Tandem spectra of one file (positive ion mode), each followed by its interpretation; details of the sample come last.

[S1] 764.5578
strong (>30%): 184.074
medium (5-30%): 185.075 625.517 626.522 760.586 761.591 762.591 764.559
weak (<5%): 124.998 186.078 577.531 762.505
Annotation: Level 3: PC O-36:6 | C44H78NO7P | [M+H]+. Eluted at 820 s.
Annotated peaks: m/z 626.522 C37H73NO4P+ | m/z 764.559 precursor

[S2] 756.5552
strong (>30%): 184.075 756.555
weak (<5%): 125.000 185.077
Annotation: Ion C42H79NO8P+, likely [M+H]+ of C42H78NO8P; structure open. Likely class: Glycerophospholipids. Eluted at 821 s.

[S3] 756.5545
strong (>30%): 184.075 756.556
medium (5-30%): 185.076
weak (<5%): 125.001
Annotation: Ion C42H79NO8P+, likely [M+H]+ of C42H78NO8P; structure open. Likely class: Glycerophospholipids. Eluted at 823 s.

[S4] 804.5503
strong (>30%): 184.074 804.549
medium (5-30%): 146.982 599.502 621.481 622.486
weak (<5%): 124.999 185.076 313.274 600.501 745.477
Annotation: Composition C44H80NNaO8P+; not identified further. Eluted at 827 s.
Annotated peaks: m/z 313.274 C19H37O3+ | m/z 804.549 precursor

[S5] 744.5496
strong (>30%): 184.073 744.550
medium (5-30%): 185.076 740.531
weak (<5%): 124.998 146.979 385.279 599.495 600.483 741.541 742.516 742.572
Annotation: Ion C41H79NO8P+, likely [M+H]+ of C41H78NO8P; structure open. Eluted at 829 s.

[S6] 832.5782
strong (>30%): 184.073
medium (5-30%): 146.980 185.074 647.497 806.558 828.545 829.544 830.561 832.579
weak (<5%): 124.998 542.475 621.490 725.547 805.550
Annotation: Ion C48H83NO8P+, likely [M+H]+ of C48H82NO8P; structure open. Likely class: Glycerophospholipids. Eluted at 829 s.

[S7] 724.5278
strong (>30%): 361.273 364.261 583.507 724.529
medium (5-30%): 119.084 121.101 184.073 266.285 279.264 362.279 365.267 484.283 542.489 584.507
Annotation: Composition C41H75NO7P+; not identified further. Likely class: Glycerophospholipids. Eluted at 833 s.
Annotated peaks: m/z 119.084 C9H11+ | m/z 121.101 C9H13+ | m/z 266.285 C18H36N+ | m/z 361.273 C23H37O3+ | m/z 484.283 C25H43NO6P+ | m/z 583.507 C39H67O3+ | m/z 724.529 precursor

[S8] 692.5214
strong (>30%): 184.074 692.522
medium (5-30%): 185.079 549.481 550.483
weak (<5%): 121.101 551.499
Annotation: Fragments are those of a phosphatidylcholine. Mass fits PC 29:0, C37H74NO8P, as [M+H]+. Only the total of carbons and double bonds is known. Eluted at 833 s.
Annotated peaks: m/z 550.483 C34H64NO4+ | m/z 551.499 C35H67O4+ | m/z 692.522 precursor

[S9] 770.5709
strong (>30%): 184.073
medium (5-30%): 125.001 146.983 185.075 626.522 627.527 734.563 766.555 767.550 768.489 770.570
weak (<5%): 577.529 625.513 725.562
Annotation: Ion formula probably C43H81NO8P+. Eluted at 833 s.
Annotated peaks: m/z 626.522 C37H73NO4P+ | m/z 770.570 precursor

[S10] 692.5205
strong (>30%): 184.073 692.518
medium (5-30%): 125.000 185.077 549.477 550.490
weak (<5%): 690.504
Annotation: PC 29:0, C37H74NO8P, [M+H]+; phosphatidylcholine by its class-specific fragments. Only the total of carbons and double bonds is known. Eluted at 834 s.
Annotated peaks: m/z 550.490 C31H69NO4P+ | m/z 692.518 precursor

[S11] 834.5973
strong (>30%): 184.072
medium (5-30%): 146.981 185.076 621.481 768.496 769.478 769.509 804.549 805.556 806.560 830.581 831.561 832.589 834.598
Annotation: Lipid PC 40:6 (C48H84NO8P, [M+H]+); chains and positions are not fixed. Eluted at 834 s.
Annotated peaks: m/z 804.549 C46H79NO8P+ (loss of C2H6) | m/z 834.598 precursor

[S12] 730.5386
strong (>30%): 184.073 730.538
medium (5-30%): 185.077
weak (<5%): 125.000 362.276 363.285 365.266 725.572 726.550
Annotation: PC 32:2, C40H76NO8P, [M+H]+; phosphatidylcholine by its class-specific fragments. Eluted at 838 s.

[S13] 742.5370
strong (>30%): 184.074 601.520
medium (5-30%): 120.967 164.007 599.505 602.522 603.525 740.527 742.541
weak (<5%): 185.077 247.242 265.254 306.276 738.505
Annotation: Composition C41H77NO8P+; not identified further. Eluted at 839 s.
Annotated peaks: m/z 120.967 C2H2O4P+ | m/z 247.242 C18H31+ | m/z 265.254 C18H33O+ | m/z 306.276 C20H36NO+ | m/z 599.505 C39H67O4+ | m/z 601.520 C39H69O4+ | m/z 742.541 precursor

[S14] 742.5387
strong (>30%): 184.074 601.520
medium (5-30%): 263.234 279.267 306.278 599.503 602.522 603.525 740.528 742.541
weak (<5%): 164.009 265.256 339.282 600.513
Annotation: Composition C41H77NO8P+; not identified further. Likely class: Glycerophospholipids. Eluted at 840 s.
Annotated peaks: m/z 164.009 C4H7NO4P+ | m/z 263.234 C18H31O+ | m/z 279.267 C19H35O+ | m/z 306.278 C20H36NO+ | m/z 599.503 C39H67O4+ | m/z 601.520 C39H69O4+ | m/z 742.541 precursor

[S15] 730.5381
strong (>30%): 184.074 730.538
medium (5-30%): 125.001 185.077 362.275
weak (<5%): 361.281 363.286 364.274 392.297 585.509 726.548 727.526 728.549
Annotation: Level 3: PC 32:2 | C40H76NO8P | [M+H]+. Eluted at 840 s.

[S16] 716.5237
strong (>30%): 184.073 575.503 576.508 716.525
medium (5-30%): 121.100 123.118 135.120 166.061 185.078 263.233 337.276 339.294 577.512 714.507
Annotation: Composition C39H75NO8P+; not identified further. Eluted at 843 s.
Annotated peaks: m/z 121.100 C9H13+ | m/z 123.118 C9H15+ | m/z 575.503 C37H67O4+ | m/z 576.508 C33H71NO4P+ | m/z 716.525 precursor

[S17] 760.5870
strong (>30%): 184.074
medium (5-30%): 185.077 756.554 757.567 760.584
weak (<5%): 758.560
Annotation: Lipid: PC 34:1 (C42H82NO8P, [M+H]+). Eluted at 844 s.

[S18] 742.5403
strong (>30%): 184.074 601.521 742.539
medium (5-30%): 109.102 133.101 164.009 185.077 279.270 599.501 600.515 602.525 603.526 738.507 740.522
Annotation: Composition C41H77NO8P+; not identified further. Eluted at 844 s.
Annotated peaks: m/z 109.102 C8H13+ | m/z 133.101 C10H13+ | m/z 279.270 C19H35O+ | m/z 601.521 C39H69O4+ | m/z 742.539 precursor

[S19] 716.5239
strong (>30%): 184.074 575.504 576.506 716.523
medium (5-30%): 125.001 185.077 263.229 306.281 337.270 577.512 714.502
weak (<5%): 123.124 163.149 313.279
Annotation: Composition C39H75NO8P+; not identified further. Eluted at 844 s.
Annotated peaks: m/z 163.149 C12H19+ | m/z 306.281 C20H36NO+ | m/z 337.270 C21H37O3+ | m/z 575.504 C37H67O4+ | m/z 576.506 C33H71NO4P+ | m/z 716.523 precursor

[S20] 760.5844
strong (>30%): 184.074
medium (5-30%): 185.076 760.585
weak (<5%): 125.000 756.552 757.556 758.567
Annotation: phosphatidylcholine; PC 34:1; C42H82NO8P; [M+H]+. Only the total of carbons and double bonds is known. Eluted at 845 s.

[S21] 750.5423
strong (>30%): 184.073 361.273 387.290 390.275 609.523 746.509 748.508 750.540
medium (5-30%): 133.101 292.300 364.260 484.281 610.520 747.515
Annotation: Composition C43H77NO7P+; not identified further. Eluted at 847 s.
Annotated peaks: m/z 133.101 C10H13+ | m/z 292.300 C20H38N+ | m/z 361.273 C23H37O3+ | m/z 387.290 C25H39O3+ | m/z 484.281 C25H43NO6P+ | m/z 609.523 C41H69O3+ | m/z 750.540 precursor

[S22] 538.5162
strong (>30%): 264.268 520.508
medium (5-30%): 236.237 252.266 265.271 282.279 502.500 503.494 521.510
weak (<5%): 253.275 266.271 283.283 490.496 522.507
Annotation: Head-group and chain ions give ceramide: Cer 18:1;O2/16:0, C34H67NO3, [M+H]+. Eluted at 847 s.
Annotated peaks: m/z 236.237 C16H30N+ | m/z 252.266 C17H34N+ | m/z 264.268 C18H34N+ | m/z 282.279 C18H36NO+ | m/z 502.500 C34H64NO+ (loss of 2 H2O) | m/z 520.508 C34H66NO2+ (loss of H2O)

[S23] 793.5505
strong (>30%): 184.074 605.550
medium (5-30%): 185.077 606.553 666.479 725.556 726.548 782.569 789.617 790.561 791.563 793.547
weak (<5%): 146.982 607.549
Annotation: No confident match or formula. Eluted at 854 s.

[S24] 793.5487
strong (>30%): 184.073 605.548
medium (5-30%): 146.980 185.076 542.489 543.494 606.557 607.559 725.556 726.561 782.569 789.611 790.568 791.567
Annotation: Not annotated. Eluted at 855 s.

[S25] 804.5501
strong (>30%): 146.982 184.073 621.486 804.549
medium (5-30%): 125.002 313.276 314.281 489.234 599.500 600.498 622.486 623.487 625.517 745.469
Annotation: Composition C44H80NNaO8P+; not identified further. Eluted at 860 s.
Annotated peaks: m/z 489.234 C25H39NaO6P+ | m/z 745.469 C41H71NaO8P+ (loss of C3H9N) | m/z 804.549 precursor

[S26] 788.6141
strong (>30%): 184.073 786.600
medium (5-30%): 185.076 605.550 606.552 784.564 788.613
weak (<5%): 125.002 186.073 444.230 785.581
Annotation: PC 36:1, C44H86NO8P, [M+H]+; phosphatidylcholine by its class-specific fragments. Eluted at 861 s.
Annotated peaks: m/z 605.550 C39H73O4+ | m/z 788.613 precursor

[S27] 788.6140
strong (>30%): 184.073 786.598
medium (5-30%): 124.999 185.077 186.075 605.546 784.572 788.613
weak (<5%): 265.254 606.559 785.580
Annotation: Level 3: PC 36:1 | C44H86NO8P | [M+H]+. Eluted at 909 s.

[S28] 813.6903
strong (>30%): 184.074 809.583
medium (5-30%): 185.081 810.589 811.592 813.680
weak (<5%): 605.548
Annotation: Ion C47H94N2O6P+, likely [M+H]+ of C47H93N2O6P; structure open. Eluted at 910 s.

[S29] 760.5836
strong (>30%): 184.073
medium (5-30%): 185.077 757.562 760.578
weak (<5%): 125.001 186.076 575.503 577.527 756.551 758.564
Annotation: Fragments are those of a phosphatidylcholine. Mass fits PC 34:1, C42H82NO8P, as [M+H]+. Eluted at 910 s.

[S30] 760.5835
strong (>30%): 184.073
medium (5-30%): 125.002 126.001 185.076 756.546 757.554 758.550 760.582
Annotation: Level 3: PC 34:1 | C42H82NO8P | [M+H]+. Sum composition; the individual chains are not resolved. Eluted at 912 s.

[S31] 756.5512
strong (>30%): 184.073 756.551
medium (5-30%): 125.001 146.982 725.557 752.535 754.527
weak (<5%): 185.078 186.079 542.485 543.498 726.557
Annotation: Ion C42H79NO8P+, likely [M+H]+ of C42H78NO8P; structure open. Eluted at 914 s.

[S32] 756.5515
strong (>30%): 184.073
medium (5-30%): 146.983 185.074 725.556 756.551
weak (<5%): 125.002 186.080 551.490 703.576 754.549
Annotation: Ion C42H79NO8P+, likely [M+H]+ of C42H78NO8P; structure open. Eluted at 915 s.

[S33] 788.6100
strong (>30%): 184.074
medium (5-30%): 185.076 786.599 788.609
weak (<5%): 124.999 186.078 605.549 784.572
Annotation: Ion C44H87NO8P+, likely [M+H]+ of C44H86NO8P; structure open. Eluted at 917 s.

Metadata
Sample origin: Homo sapiens
Acquired on: maXis
Study design: Explanted lungs from three cystic fibrosis patients were sectioned and the tissue pieces extracted for untargeted LC-MS/MS metabolomics. The aim was to map the chemical environments, including drugs and microbial metabolites, within and between lungs.
Run details: extract: ethyl acetate:methanol:water 2:2:1; clinical group: cystic fibrosis; material: lung tissue
Study: Cystic Fibrosis Human lung tissue
MassIVE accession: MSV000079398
